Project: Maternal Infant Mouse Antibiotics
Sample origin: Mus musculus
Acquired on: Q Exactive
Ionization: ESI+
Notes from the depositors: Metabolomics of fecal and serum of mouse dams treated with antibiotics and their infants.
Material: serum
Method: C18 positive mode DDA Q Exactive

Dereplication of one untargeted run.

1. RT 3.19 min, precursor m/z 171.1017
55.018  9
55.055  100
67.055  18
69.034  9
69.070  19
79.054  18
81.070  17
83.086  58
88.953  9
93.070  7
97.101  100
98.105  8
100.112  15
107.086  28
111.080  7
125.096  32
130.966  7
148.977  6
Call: The ion is C9H15O3+.
Peak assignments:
- 55.018 = C3H3O+
- 55.055 = C4H7+
- 67.055 = C5H7+
- 69.034 = C4H5O+
- 69.070 = C5H9+
- 79.054 = C6H7+
- 81.070 = C6H9+
- 83.086 = C6H11+
- 93.070 = C7H9+
- 97.101 = C7H13+
- 107.086 = C8H11+
- 111.080 = C7H11O+
- 125.096 = C8H13O+

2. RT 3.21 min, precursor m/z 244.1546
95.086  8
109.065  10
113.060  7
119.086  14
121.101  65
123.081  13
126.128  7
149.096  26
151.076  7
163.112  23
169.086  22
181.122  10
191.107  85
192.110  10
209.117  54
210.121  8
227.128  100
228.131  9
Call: The ion is C12H22NO4+.
Peak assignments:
- 95.086 = C7H11+
- 109.065 = C7H9O+
- 113.060 = C6H9O2+
- 119.086 = C9H11+
- 121.101 = C9H13+
- 123.081 = C8H11O+
- 149.096 = C10H13O+
- 151.076 = C9H11O2+
- 163.112 = C11H15O+
- 169.086 = C9H13O3+
- 181.122 = C11H17O2+
- 191.107 = C12H15O2+
- 209.117 = C12H17O3+
- 227.128 = C12H19O4+

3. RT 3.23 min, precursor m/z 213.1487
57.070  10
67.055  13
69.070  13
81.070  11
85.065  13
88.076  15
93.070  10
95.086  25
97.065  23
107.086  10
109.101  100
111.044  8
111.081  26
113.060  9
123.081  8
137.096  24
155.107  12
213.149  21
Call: The ion is C12H21O3+.
Peak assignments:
- 57.070 = C4H9+
- 67.055 = C5H7+
- 69.070 = C5H9+
- 81.070 = C6H9+
- 85.065 = C5H9O+
- 93.070 = C7H9+
- 95.086 = C7H11+
- 97.065 = C6H9O+
- 107.086 = C8H11+
- 109.101 = C8H13+
- 111.044 = C6H7O2+
- 111.081 = C7H11O+
- 113.060 = C6H9O2+
- 123.081 = C8H11O+
- 137.096 = C9H13O+
- 155.107 = C9H15O2+
- 213.149 = C12H21O3+ (precursor)

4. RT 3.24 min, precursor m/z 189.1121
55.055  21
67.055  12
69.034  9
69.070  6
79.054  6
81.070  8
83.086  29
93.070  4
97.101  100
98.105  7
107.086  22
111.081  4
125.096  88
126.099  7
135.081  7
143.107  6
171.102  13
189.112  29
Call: Putatively Azelaic acid (C9H16O4, [M+H]+): C(CCCCCCC(=O)O)C(=O)O In shorthand, FA 9:1;O2.
Peak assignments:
- 55.055 = C4H7+
- 67.055 = C5H7+
- 69.034 = C4H5O+
- 69.070 = C5H9+
- 79.054 = C6H7+
- 81.070 = C6H9+
- 83.086 = C6H11+
- 93.070 = C7H9+
- 97.101 = C7H13+
- 107.086 = C8H11+
- 111.081 = C7H11O+
- 125.096 = C8H13O+
- 135.081 = C9H11O+
- 143.107 = C8H15O2+
- 171.102 = C9H15O3+
- 189.112 = C9H17O4+ (precursor)

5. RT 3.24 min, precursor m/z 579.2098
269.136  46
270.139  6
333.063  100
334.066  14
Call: Not annotated.

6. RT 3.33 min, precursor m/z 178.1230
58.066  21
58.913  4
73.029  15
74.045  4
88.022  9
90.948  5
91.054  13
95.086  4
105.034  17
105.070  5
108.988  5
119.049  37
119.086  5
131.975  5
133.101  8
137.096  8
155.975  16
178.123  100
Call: The ion is C11H16NO+.
Peak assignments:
- 58.066 = C3H8N+
- 91.054 = C7H7+
- 95.086 = C7H11+
- 105.034 = C7H5O+
- 105.070 = C8H9+
- 119.049 = C8H7O+
- 119.086 = C9H11+
- 133.101 = C10H13+
- 137.096 = C9H13O+
- 178.123 = C11H16NO+ (precursor)
Ranked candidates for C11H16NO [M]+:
- trimethyl(phenacyl)azanium, C[N+](C)(C)CC(=O)c1ccccc1 (0.30)
- not listed (0.70)

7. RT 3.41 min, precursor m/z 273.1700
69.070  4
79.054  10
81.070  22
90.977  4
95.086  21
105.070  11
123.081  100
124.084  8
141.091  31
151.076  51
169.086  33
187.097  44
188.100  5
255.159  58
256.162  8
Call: The ion is C14H25O5+.
Peak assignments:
- 69.070 = C5H9+
- 79.054 = C6H7+
- 81.070 = C6H9+
- 95.086 = C7H11+
- 105.070 = C8H9+
- 123.081 = C8H11O+
- 141.091 = C8H13O2+
- 169.086 = C9H13O3+
- 187.097 = C9H15O4+
- 255.159 = C14H23O4+

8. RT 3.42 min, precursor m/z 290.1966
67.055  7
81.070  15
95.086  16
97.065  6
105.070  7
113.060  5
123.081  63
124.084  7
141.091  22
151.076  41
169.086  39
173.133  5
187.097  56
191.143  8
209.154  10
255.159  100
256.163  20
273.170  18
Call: Ion C14H28NO5+, likely [M+NH4]+ of C14H24O5; structure open.
Peak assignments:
- 67.055 = C5H7+
- 81.070 = C6H9+
- 95.086 = C7H11+
- 97.065 = C6H9O+
- 105.070 = C8H9+
- 113.060 = C6H9O2+
- 123.081 = C8H11O+
- 141.091 = C8H13O2+
- 151.076 = C9H11O2+
- 173.133 = C13H17+
- 187.097 = C9H15O4+
- 191.143 = C13H19O+
- 209.154 = C13H21O2+
- 255.159 = C14H23O4+
- 273.170 = C14H25O5+

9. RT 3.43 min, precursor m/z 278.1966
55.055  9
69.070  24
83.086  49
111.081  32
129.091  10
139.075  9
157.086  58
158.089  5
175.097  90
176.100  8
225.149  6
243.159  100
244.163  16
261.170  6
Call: Ion C13H28NO5+, likely [M+NH4]+ of C13H24O5; structure open. Likely class: Hydroxy acids and derivatives.
Peak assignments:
- 55.055 = C4H7+
- 69.070 = C5H9+
- 83.086 = C6H11+
- 111.081 = C7H11O+
- 129.091 = C7H13O2+
- 139.075 = C8H11O2+
- 175.097 = C8H15O4+
- 225.149 = C13H21O3+
- 243.159 = C13H23O4+
- 261.170 = C13H25O5+
Ranked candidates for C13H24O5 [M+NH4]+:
- CC(C)(CO)COC(=O)CCCCCCC(=O)O (in silico) (0.17)
- 8-(5-hydroxypentoxy)-8-oxooctanoic acid, O=C(O)CCCCCCC(=O)OCCCCCO (0.08)
- not listed (0.75)

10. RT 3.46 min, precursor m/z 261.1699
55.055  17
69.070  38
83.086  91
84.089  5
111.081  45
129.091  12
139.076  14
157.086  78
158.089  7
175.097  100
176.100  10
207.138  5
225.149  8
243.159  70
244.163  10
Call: Ion C13H25O5+, likely [M+H]+ of C13H24O5; structure open. Likely class: Hydroxy acids and derivatives.
Peak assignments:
- 55.055 = C4H7+
- 69.070 = C5H9+
- 83.086 = C6H11+
- 111.081 = C7H11O+
- 129.091 = C7H13O2+
- 139.076 = C8H11O2+
- 157.086 = C8H13O3+
- 175.097 = C8H15O4+
- 207.138 = C13H19O2+
- 225.149 = C13H21O3+
- 243.159 = C13H23O4+
Ranked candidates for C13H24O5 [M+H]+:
- CC(C)(CO)COC(=O)CCCCCCC(=O)O (in silico) (0.12)
- 8-(5-hydroxypentoxy)-8-oxooctanoic acid, O=C(O)CCCCCCC(=O)OCCCCCO (0.06)
- not listed (0.82)

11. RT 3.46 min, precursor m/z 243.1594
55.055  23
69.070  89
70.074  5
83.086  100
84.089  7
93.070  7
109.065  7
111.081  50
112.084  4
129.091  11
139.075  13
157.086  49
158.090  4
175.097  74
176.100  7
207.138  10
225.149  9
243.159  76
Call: The ion is C13H23O4+.
Peak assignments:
- 55.055 = C4H7+
- 69.070 = C5H9+
- 83.086 = C6H11+
- 93.070 = C7H9+
- 109.065 = C7H9O+
- 111.081 = C7H11O+
- 129.091 = C7H13O2+
- 139.075 = C8H11O2+
- 157.086 = C8H13O3+
- 175.097 = C8H15O4+
- 207.138 = C13H19O2+
- 225.149 = C13H21O3+
- 243.159 = C13H23O4+ (precursor)

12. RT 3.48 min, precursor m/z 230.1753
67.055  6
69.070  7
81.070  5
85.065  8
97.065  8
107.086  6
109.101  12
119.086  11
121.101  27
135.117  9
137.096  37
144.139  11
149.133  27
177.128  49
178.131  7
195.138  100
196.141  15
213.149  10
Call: The ion is C12H24NO3+.
Peak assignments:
- 67.055 = C5H7+
- 69.070 = C5H9+
- 81.070 = C6H9+
- 85.065 = C5H9O+
- 97.065 = C6H9O+
- 107.086 = C8H11+
- 109.101 = C8H13+
- 119.086 = C9H11+
- 121.101 = C9H13+
- 135.117 = C10H15+
- 137.096 = C9H13O+
- 149.133 = C11H17+
- 177.128 = C12H17O+
- 195.138 = C12H19O2+
- 213.149 = C12H21O3+
